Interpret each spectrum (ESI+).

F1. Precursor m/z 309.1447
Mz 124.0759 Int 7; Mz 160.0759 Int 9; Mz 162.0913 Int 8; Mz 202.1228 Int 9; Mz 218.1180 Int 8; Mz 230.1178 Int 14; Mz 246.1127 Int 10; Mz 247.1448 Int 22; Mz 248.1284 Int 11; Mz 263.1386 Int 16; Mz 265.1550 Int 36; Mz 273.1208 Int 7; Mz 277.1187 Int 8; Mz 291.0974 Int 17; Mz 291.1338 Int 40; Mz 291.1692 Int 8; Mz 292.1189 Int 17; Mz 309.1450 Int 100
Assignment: Composition C15H21N2O5+; not identified further. (p = 1.00). RT 191 s.
Fragment ions: 124.0759 = C7H10NO+; 160.0759 = C10H10NO+; 162.0913 = C10H12NO+; 202.1228 = C13H16NO+; 218.1180 = C13H16NO2+ (C2H5NO3 lost); 230.1178 = C14H16NO2+ (CH5NO3 lost); 246.1127 = C14H16NO3+ (CH5NO2 lost); 247.1448 = C14H19N2O2+ (CH2O3 lost); 248.1284 = C14H18NO3+ (CH3NO2 lost); 263.1386 = C14H19N2O3+ (CH2O2 lost); 265.1550 = C14H21N2O3+ (CO2 lost); 277.1187 = C14H17N2O4+ (CH4O lost); 291.1338 = C15H19N2O4+ (H2O lost); 292.1189 = C15H18NO5+ (NH3 lost); 309.1450 = C15H21N2O5+ precursor

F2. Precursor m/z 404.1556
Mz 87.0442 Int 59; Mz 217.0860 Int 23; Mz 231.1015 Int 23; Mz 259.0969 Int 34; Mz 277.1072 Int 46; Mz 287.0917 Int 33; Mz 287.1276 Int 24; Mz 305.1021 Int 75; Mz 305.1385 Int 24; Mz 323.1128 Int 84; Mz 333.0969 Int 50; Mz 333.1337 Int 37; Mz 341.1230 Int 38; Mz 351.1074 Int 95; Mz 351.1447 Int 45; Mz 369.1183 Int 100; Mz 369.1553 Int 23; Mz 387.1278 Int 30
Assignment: Likely formula C17H22O10 ([M+NH4]+, ion C17H26NO10+). (p = 0.97). RT 192 s.
Fragment ions: 87.0442 = C4H7O2+; 217.0860 = C13H13O3+; 231.1015 = C14H15O3+; 259.0969 = C15H15O4+; 277.1072 = C15H17O5+; 287.0917 = C16H15O5+; 305.1021 = C16H17O6+ (CH9NO4 lost); 323.1128 = C16H19O7+ (CH7NO3 lost); 333.0969 = C17H17O7+ (H9NO3 lost); 341.1230 = C16H21O8+ (CH5NO2 lost); 351.1074 = C17H19O8+ (2 H2O + NH3 lost); 369.1183 = C17H21O9+ (H2O + NH3 lost); 387.1278 = C17H23O10+ (NH3 lost)

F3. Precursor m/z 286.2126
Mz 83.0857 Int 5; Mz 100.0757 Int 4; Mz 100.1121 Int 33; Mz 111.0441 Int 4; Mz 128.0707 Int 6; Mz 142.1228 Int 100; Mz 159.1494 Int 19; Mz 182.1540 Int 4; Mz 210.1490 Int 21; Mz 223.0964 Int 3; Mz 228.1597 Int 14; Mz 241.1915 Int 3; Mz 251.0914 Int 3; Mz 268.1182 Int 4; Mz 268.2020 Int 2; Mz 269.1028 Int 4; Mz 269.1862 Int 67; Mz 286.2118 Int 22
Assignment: Likely formula C14H27N3O3 ([M+H]+, ion C14H28N3O3+). (p = 0.84). RT 192 s.
Fragment ions: 83.0857 = C6H11+; 100.1121 = C6H14N+; 128.0707 = C6H10NO2+; 142.1228 = C8H16NO+; 159.1494 = C8H19N2O+; 210.1490 = C12H20NO2+ (C2H8N2O lost); 228.1597 = C12H22NO3+ (C2H6N2 lost); 269.1862 = C14H25N2O3+ (NH3 lost); 286.2118 = C14H28N3O3+ precursor
Possible structures for C14H27N3O3 [M+H]+ (probability): CC(=O)NCCCCCCNC(=O)CCCCC(N)=O (in silico): 19%; not listed: 81%

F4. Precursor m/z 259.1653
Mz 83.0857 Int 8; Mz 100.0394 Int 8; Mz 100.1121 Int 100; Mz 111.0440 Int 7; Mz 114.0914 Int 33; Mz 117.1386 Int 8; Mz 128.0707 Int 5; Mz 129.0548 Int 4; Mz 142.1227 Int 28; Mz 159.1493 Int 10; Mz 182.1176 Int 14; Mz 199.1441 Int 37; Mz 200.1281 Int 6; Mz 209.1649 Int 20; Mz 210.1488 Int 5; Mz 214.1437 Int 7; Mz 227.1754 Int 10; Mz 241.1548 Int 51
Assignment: Likely formula C12H22N2O4 ([M+H]+, ion C12H23N2O4+). (p = 0.96). RT 193 s.
Fragment ions: 83.0857 = C6H11+; 100.0394 = C4H6NO2+; 100.1121 = C6H14N+; 111.0440 = C6H7O2+; 114.0914 = C6H12NO+; 117.1386 = C6H17N2+; 128.0707 = C6H10NO2+; 129.0548 = C6H9O3+; 142.1227 = C8H16NO+; 159.1493 = C8H19N2O+; 182.1176 = C10H16NO2+ (C2H7NO2 lost); 199.1441 = C10H19N2O2+ (C2H4O2 lost); 200.1281 = C10H18NO3+ (C2H5NO lost); 214.1437 = C11H20NO3+ (CH3NO lost); 241.1548 = C12H21N2O3+ (H2O lost)

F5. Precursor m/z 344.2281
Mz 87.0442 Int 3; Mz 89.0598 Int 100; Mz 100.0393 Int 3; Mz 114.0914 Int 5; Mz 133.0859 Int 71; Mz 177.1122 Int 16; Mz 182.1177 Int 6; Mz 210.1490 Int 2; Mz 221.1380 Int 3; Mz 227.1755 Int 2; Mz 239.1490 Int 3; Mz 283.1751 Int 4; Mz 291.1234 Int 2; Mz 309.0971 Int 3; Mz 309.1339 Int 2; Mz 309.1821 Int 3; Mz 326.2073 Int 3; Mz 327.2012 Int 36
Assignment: C14H30O8, seen as [M+NH4]+; assigned to heptaethylene glycol, OCCOCCOCCOCCOCCOCCOCCO. Likely class: Organooxygen compounds. (p = 0.94). RT 193 s.
Fragment ions: 89.0598 = C4H9O2+ from *CCOCCO; 133.0859 = C6H13O3+ from *CCOCCOCCO; 177.1122 = C8H17O4+ from *CCOCCOCCOCCO; 182.1177 = C10H16NO2+; 327.2012 = C14H31O8+ (NH3 lost)
Possible structures for C14H30O8 [M+NH4]+ (probability): heptaethylene glycol, OCCOCCOCCOCCOCCOCCOCCO: 94%; not listed: 6%

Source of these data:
Source given for the study: environmental samples
Acquired on: Q Exactive
Study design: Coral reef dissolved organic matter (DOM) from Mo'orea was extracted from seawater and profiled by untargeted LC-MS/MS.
Setting: coral reef, Mo'orea
Method: Q Exactive LC-MS/MS, PPL extract
Material: seawater DOM (PPL extract)
Study: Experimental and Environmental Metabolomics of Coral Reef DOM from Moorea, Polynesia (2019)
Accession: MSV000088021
